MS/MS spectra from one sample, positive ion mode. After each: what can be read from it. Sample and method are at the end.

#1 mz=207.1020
67.055 (13, C5H7+), 83.049 (5, C5H7O+), 84.960 (9), 91.054 (17, C7H7+), 93.070 (4, C7H9+), 95.049 (5, C6H7O+), 105.070 (29, C8H9+), 107.086 (5, C8H11+), 108.081 (8), 117.070 (12, C9H9+ loss of C3H6O3), 119.086 (56, C9H11+ loss of C3H4O3), 121.065 (6, C8H9O+ loss of C4H6O2), 125.987 (6), 128.062 (6), 129.070 (25, C10H9+ loss of C2H6O3), 133.102 (7, C10H13+ loss of C2H2O3), 143.086 (30, C11H11+ loss of CH2O2 + H2O), 143.997 (6), 147.081 (100, C10H11O+ loss of C2H4O2), 148.084 (10), 149.060 (7, C9H9O2+ loss of C3H6O), 153.070 (5, C12H9+ loss of 3 H2O), 161.096 (13, C11H13O+ loss of CH2O2), 162.055 (7), 165.055 (4, C9H9O3+ loss of C3H6), 165.091 (10, C10H13O2+ loss of C2H2O), 171.081 (5, C12H11O+ loss of 2 H2O), 189.091 (17, C12H13O2+ loss of H2O), 190.087 (5), 207.102 (23, C12H15O3+ (precursor))
Assignment: Ion formula C12H15O3+; adduct and structure open. RT 97 s.

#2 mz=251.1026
59.050 (2, C3H7O+), 72.081 (3, C4H10N+), 79.054 (2, C6H7+), 84.081 (3, C5H10N+), 93.070 (3, C7H9+), 107.086 (2, C8H11+), 122.027 (11), 123.081 (4, C8H11O+), 123.092 (3, C7H11N2+), 131.085 (2, C10H11+), 133.076 (3, C8H9N2+), 139.087 (5, C7H11N2O+), 146.097 (18, C10H12N+), 148.112 (2, C10H14N+), 149.147 (2), 163.075 (2, C10H11O2+ loss of C2H4N2O2), 163.086 (5, C9H11N2O+ loss of C3H4O3), 169.122 (3), 174.056 (2, C10H8NO2+ loss of C2H7NO2), 175.087 (5, C10H11N2O+ loss of C2H4O3), 177.066 (3, C9H9N2O2+ loss of C3H6O2), 192.102 (8, C11H14NO2+ loss of CHNO2), 203.082 (6, C11H11N2O2+ loss of CH4O2), 204.114 (3), 205.097 (7, C11H13N2O2+ loss of CH2O2), 206.118 (30), 207.077 (31, C10H11N2O3+ loss of C2H4O), 207.113 (3, C11H15N2O2+ loss of CO2), 208.080 (5), 221.092 (5, C11H13N2O3+ loss of CH2O), 233.092 (52, C12H13N2O3+ loss of H2O), 234.095 (7), 234.149 (3), 235.097 (3), 251.102 (100, C12H15N2O4+ (precursor))
Assignment: Ion formula C12H15N2O4+; adduct and structure open. RT 117 s.

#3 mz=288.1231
50.047 (1), 70.065 (2, C4H8N+), 72.081 (1, C4H10N+), 78.021 (1), 84.081 (2, C5H10N+), 86.024 (1, C3H4NO2+), 86.096 (1, C5H12N+), 87.055 (1), 88.076 (9, C4H10NO+), 90.977 (5), 91.892 (1), 116.071 (2, C5H10NO2+), 116.864 (1), 119.049 (1, C8H7O+), 128.107 (2), 130.050 (11, C5H8NO3+), 130.087 (8, C6H12NO2+), 132.030 (2, C4H6NO4+), 156.074 (1), 163.075 (2, C10H11O2+), 176.056 (4), 189.090 (1, C12H13O2+ loss of C4H5NO2), 226.144 (1), 233.052 (1), 242.139 (1), 258.076 (5, C14H12NO4+ loss of C2H6), 271.028 (2), 273.100 (19, C15H15NO4+•), 274.103 (3), 288.123 (100, C16H18NO4+ (precursor))
Assignment: Ion formula C16H18NO4+; adduct and structure open. RT 113 s.
Ranked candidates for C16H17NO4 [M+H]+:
1,2,5,8-tetramethoxy-9H-carbazole, COc1ccc2c([nH]c3c(OC)ccc(OC)c32)c1OC, p=0.06
COc1c(O)ccc2c3c(c(=O)n(C)c12)C=CC(C)(C)O3, p=0.04
7,8-dimethoxy-2,2-dimethyl-6H-pyrano[3,2-c]quinolin-5-one, COc1ccc2c3c(c(=O)[nH]c2c1OC)C=CC(C)(C)O3, p=0.04
something else, p=0.86

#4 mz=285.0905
84.045 (14, C4H6NO+), 85.040 (6, C3H5N2O+), 86.060 (4, C4H8NO+), 86.097 (100, C5H12N+), 113.035 (7, C4H5N2O2+), 126.092 (4, C7H12NO+), 132.102 (21, C6H14NO2+), 140.017 (90, C6H6NOS+), 141.020 (6), 142.123 (11), 155.045 (28, C6H7N2O3+), 182.027 (61, C8H8NO2S+), 184.044 (4, C8H10NO2S+), 208.043 (15, C10H10NO2S+ loss of C2H7NO2), 222.058 (7, C11H12NO2S+ loss of CH5NO2), 267.080 (14, C12H15N2O3S+ loss of H2O)
Assignment: C12H17N2O4S+; most likely C12H16N2O4S as [M+H]+. No structure assigned. RT 99 s.

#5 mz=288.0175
162.055 (62, C9H8NO2+), 163.058 (6), 242.012 (100, C9H8NO5S+ loss of CH2O2), 243.015 (11), 270.007 (9, C10H8NO6S+ loss of H2O)
Assignment: C10H10NO7S+; most likely C10H9NO7S as [M+H]+. No structure assigned. RT 85 s.
Ranked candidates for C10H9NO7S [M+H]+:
O=C(O)CC1C(=O)Nc2ccc(OS(=O)(=O)O)cc21 (in silico), p=0.11
something else, p=0.89

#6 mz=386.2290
70.065 (4, C4H8N+), 72.081 (3, C4H10N+), 81.034 (2, C5H5O+), 83.061 (3, C4H7N2+), 84.081 (3, C5H10N+), 86.097 (3, C5H12N+), 89.060 (2, C4H9O2+), 91.889 (2), 91.892 (4), 95.060 (6, C5H7N2+), 97.029 (3, C5H5O2+), 110.071 (41, C5H8N3+), 112.087 (5, C5H10N3+), 113.071 (2, C5H9N2O+), 116.071 (2, C5H10NO2+), 156.077 (17, C6H10N3O2+), 192.066 (4, C10H10NO3+), 197.129 (2, C10H17N2O2+), 243.134 (6, C11H19N2O4+), 340.223 (20, C17H30N3O4+ loss of CH2O2), 341.207 (3, C17H29N2O5+ loss of CH3NO), 341.227 (5), 350.161 (2), 351.156 (2), 386.229 (100, C18H32N3O6+ (precursor))
Assignment: Tentative composition C18H32N3O6+. RT 118 s.

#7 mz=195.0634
58.066 (7), 73.029 (15, C3H5O2+), 79.054 (3, C6H7+), 89.060 (34, C4H9O2+), 90.063 (3), 93.070 (5, C7H9+), 107.049 (5, C7H7O+ loss of CH5NaO3), 107.085 (7), 109.065 (3, C7H9O+ loss of CH3NaO3), 121.065 (4, C8H9O+ loss of H3NaO3), 123.080 (3), 125.060 (3, C7H9O2+ loss of CH3NaO2), 131.086 (3), 131.951 (3), 133.086 (7), 133.101 (3), 135.044 (20, C8H7O2+ loss of H5NaO2), 135.081 (3), 136.040 (14), 136.076 (3), 137.060 (3, C8H9O2+ loss of H3NaO2), 149.060 (3), 149.096 (5), 149.962 (3), 150.092 (5), 151.039 (6), 151.097 (3), 153.055 (3, C8H9O3+ loss of H3NaO), 154.050 (16), 164.034 (10), 167.082 (4), 172.978 (3), 177.092 (4), 178.050 (3), 179.070 (3), 195.063 (100, C8H12NaO4+ (precursor))
Assignment: Ion formula C8H12NaO4+; adduct and structure open. This ion alone may not settle the call. RT 91 s.

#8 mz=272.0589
140.017 (31, C6H6NOS+), 149.006 (4, C8H5OS+), 166.032 (70, C8H8NOS+), 167.017 (5, C8H7O2S+), 167.036 (7), 174.088 (7), 182.027 (10, C8H8NO2S+ loss of C3H6O3), 194.028 (9, C9H8NO2S+ loss of C2H6O3), 208.043 (100, C10H10NO2S+ loss of CH2O2 + H2O), 209.046 (8), 226.053 (16, C10H12NO3S+ loss of CH2O2), 272.059 (5, C11H14NO5S+ (precursor))
Assignment: C11H14NO5S+; most likely C11H13NO5S as [M+H]+. No structure assigned. RT 91 s.
Ranked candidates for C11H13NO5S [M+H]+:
CC(=O)Nc1ccc(O)c(SCC(O)C(=O)O)c1 (in silico), p=0.22
something else, p=0.78

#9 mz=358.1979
70.065 (100, C4H8N+), 72.081 (5, C4H10N+), 84.045 (15, C4H6NO+), 84.081 (7, C5H10N+), 86.097 (64, C5H12N+), 87.100 (7), 91.892 (5), 100.076 (6, C5H10NO+), 102.055 (5, C4H8NO2+), 105.034 (6, C7H5O+), 114.092 (5, C6H12NO+), 116.071 (16, C5H10NO2+), 132.102 (18, C6H14NO2+), 163.076 (7, C10H11O2+), 181.098 (65, C9H13N2O2+), 182.101 (4), 199.109 (4, C9H15N2O3+), 209.093 (44, C10H13N2O3+), 210.096 (5), 229.155 (10, C11H21N2O3+), 294.182 (9, C15H24N3O3+ loss of CH2O2 + H2O), 295.186 (5), 322.177 (5, C16H24N3O4+ loss of 2 H2O)
Assignment: C16H28N3O6+; most likely C16H27N3O6 as [M+H]+. No structure assigned. Likely class: Carboxylic acids and derivatives. RT 78 s.
Ranked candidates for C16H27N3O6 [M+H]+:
Pro-Glu-Ile, CCC(C)C(NC(=O)C(CCC(=O)O)NC(=O)C1CCCN1)C(=O)O, p=0.12
Glu-Ile-Pro, CCC(C)C(NC(=O)C(N)CCC(=O)O)C(=O)N1CCCC1C(=O)O, p=0.03
something else, p=0.85

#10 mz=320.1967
70.065 (3, C4H8N+), 72.081 (4, C4H10N+), 84.081 (17, C5H10N+), 85.040 (7, C3H5N2O+), 86.097 (13, C5H12N+), 96.044 (7, C5H6NO+), 112.076 (5, C6H10NO+), 113.035 (5, C4H5N2O2+), 113.108 (6, C6H13N2+), 116.071 (3, C5H10NO2+), 137.060 (4, C8H9O2+), 141.103 (16, C7H13N2O+), 159.113 (6, C7H15N2O2+), 160.116 (3), 169.097 (5, C8H13N2O2+), 197.165 (17, C11H21N2O+), 209.118 (6, C12H17O3+), 225.160 (60, C12H21N2O2+ loss of C5H5NO), 226.164 (7), 249.149 (3, C15H21O3+ loss of C2H5N3), 252.024 (5), 267.160 (7), 304.166 (3, C16H22N3O3+ loss of CH4), 320.197 (100, C17H26N3O3+ (precursor))
Assignment: Ion formula C17H26N3O3+; adduct and structure open. RT 123 s.

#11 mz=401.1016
70.065 (8, C4H8N+), 72.081 (5, C4H10N+), 85.029 (12, C4H5O2+), 130.050 (6, C5H8NO3+), 140.017 (78, C6H6NOS+), 141.020 (6), 166.032 (24, C8H8NOS+), 182.027 (90, C8H8NO2S+), 183.031 (5), 208.043 (100, C10H10NO2S+), 209.047 (10), 225.069 (14, C10H13N2O2S+), 229.155 (5), 254.048 (13, C11H12NO4S+), 271.075 (34, C11H15N2O4S+), 337.086 (7, C15H17N2O5S+ loss of CH2O2 + H2O), 383.091 (5, C16H19N2O7S+ loss of H2O)
Assignment: C16H21N2O8S+; most likely C16H20N2O8S as [M+H]+. No structure assigned. RT 116 s.

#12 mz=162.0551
116.050 (5, C8H6N+ loss of CH2O2), 134.060 (10, C8H8NO+ loss of CO), 135.064 (1), 144.045 (8, C9H6NO+ loss of H2O), 145.048 (1), 162.055 (100, C9H8NO2+ (precursor))
Assignment: Ion formula C9H8NO2+; adduct and structure open. RT 122 s.

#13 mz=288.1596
57.070 (3, C4H9+), 69.070 (2, C5H9+), 70.065 (5, C4H8N+), 71.049 (2, C4H7O+), 72.081 (5, C4H10N+), 74.060 (2, C3H8NO+), 81.034 (2, C5H5O+), 83.049 (2, C5H7O+), 84.081 (7, C5H10N+), 86.060 (3, C4H8NO+), 86.097 (3, C5H12N+), 90.977 (5), 96.045 (2, C5H6NO+), 101.060 (2, C5H9O2+), 116.071 (5, C5H10NO2+), 123.081 (2, C8H11O+), 127.075 (3, C7H11O2+), 128.071 (2, C6H10NO2+), 130.050 (3, C5H8NO3+), 130.087 (10, C6H12NO2+), 165.092 (2, C10H13O2+), 178.087 (3, C10H12NO2+), 197.081 (2), 199.077 (3, C13H11O2+ loss of C4H11NO), 200.129 (2, C10H18NO3+ loss of C7H4), 201.091 (2, C13H13O2+ loss of C4H9NO), 224.092 (2), 245.117 (4, C15H17O3+ loss of C2H5N), 258.077 (3), 258.092 (2), 270.149 (4, C17H20NO2+ loss of H2O), 271.108 (3), 272.766 (2), 273.100 (5), 279.703 (2), 288.159 (100, C17H22NO3+ (precursor))
Assignment: C17H22NO3+; most likely C17H21NO3 as [M+H]+. No structure assigned. RT 117 s.
Ranked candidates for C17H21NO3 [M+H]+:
galanthamine, COc1ccc2c3c1OC1CC(O)C=CC31CCN(C)C2, p=0.18
Dihydromorphine, CN1CCC23c4c5ccc(O)c4OC2C(O)CCC3C1C5, p=0.09
Mesembrenone, COc1ccc(C23C=CC(=O)CC2N(C)CC3)cc1OC, p=0.08
CN1CCc2ccc(O)c3c2C2(C=CC(O)CC2O3)CC1, p=0.05
something else, p=0.60

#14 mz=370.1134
69.034 (5, C4H5O+), 70.066 (4, C4H8N+), 85.029 (16, C4H5O2+), 97.029 (6, C5H5O2+), 127.039 (5, C6H7O3+), 162.055 (100, C9H8NO2+), 163.058 (9), 190.050 (30, C10H8NO3+), 208.061 (38, C10H10NO4+)
Assignment: Ion formula C16H20NO9+; adduct and structure open. RT 102 s.

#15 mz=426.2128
54.934 (6), 66.052 (5), 70.065 (29), 72.081 (19), 84.081 (27), 86.097 (15), 87.897 (6), 110.071 (9), 116.071 (18), 120.081 (9), 128.071 (8), 130.087 (9), 132.080 (7), 150.092 (6, C9H12NO+), 166.087 (8, C9H12NO2+), 167.071 (100, C9H11O3+), 168.074 (12), 177.055 (9, C10H9O3+), 206.167 (6), 208.916 (7), 217.031 (7), 299.761 (7), 311.733 (8), 343.166 (16), 344.299 (7), 345.133 (12, C19H21O6+ loss of C2H11NO2), 397.308 (8), 409.152 (8)
Assignment: Ion formula C21H32NO8+; adduct and structure open. RT 121 s.

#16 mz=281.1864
69.070 (7, C5H9+), 72.081 (4, C4H10N+), 86.097 (100, C5H12N+), 87.100 (7), 103.123 (10, C5H15N2+), 137.060 (32, C8H9O2+), 162.055 (5), 179.071 (7, C10H11O3+), 264.160 (23, C15H22NO3+ loss of NH3), 281.186 (92, C15H25N2O3+ (precursor))
Assignment: C15H25N2O3+; most likely C15H24N2O3 as [M+H]+. No structure assigned. RT 84 s.
Ranked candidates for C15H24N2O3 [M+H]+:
COc1cc(CCC(=O)NCCCCCN)ccc1O (in silico), p=0.21
something else, p=0.79

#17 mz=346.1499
55.018 (4, C3H3O+), 61.029 (10, C2H5O2+), 69.034 (6, C4H5O+), 70.066 (6), 71.050 (6, C4H7O+), 73.029 (5, C3H5O2+), 85.029 (100, C4H5O2+), 86.097 (48), 91.039 (7, C3H7O3+), 94.903 (5), 97.029 (21, C5H5O2+), 107.049 (88, C7H7O+), 107.077 (5), 116.071 (7), 117.074 (7), 127.039 (31, C6H7O3+), 145.050 (39, C6H9O4+), 149.060 (37, C9H9O2+), 157.098 (6), 158.174 (5), 167.070 (11, C9H11O3+), 173.060 (7, C11H9O2+), 177.055 (13, C10H9O3+), 180.087 (20, C6H14NO5+), 192.134 (5), 199.181 (18), 215.071 (12, C13H11O3+), 215.141 (8), 233.081 (10, C13H13O4+), 257.082 (8, C15H13O4+ loss of H11NO4), 300.283 (6)
Assignment: Ion formula C15H24NO8+; adduct and structure open. RT 105 s.

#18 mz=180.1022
85.029 (7, C4H5O2+ loss of C6H9N), 106.065 (8, C7H8N+ loss of C3H6O2), 108.045 (35, C6H6NO+ loss of C4H8O), 111.969 (9), 120.081 (100, C8H10N+ phenylalanine immonium), 121.065 (8, C8H9O+ loss of C2H5NO), 121.084 (11), 134.060 (16, C8H8NO+ loss of C2H6O), 152.071 (17, C8H10NO2+ loss of C2H4), 180.102 (12, C10H14NO2+ (precursor))
Assignment: [M+H]+ of C10H13NO2: Methyl l-phenylalaninate, COC(=O)C(N)Cc1ccccc1. RT 95 s.
Ranked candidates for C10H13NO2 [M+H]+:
Methyl l-phenylalaninate, COC(=O)C(N)Cc1ccccc1, p=0.90
something else, p=0.10

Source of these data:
Source: Homo sapiens
Instrument: Q Exactive
Study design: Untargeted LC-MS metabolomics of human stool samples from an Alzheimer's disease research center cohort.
Run details: material: stool
Dataset: U19 Stanford ADRC Samples
Keywords: metabolomics, stool samples
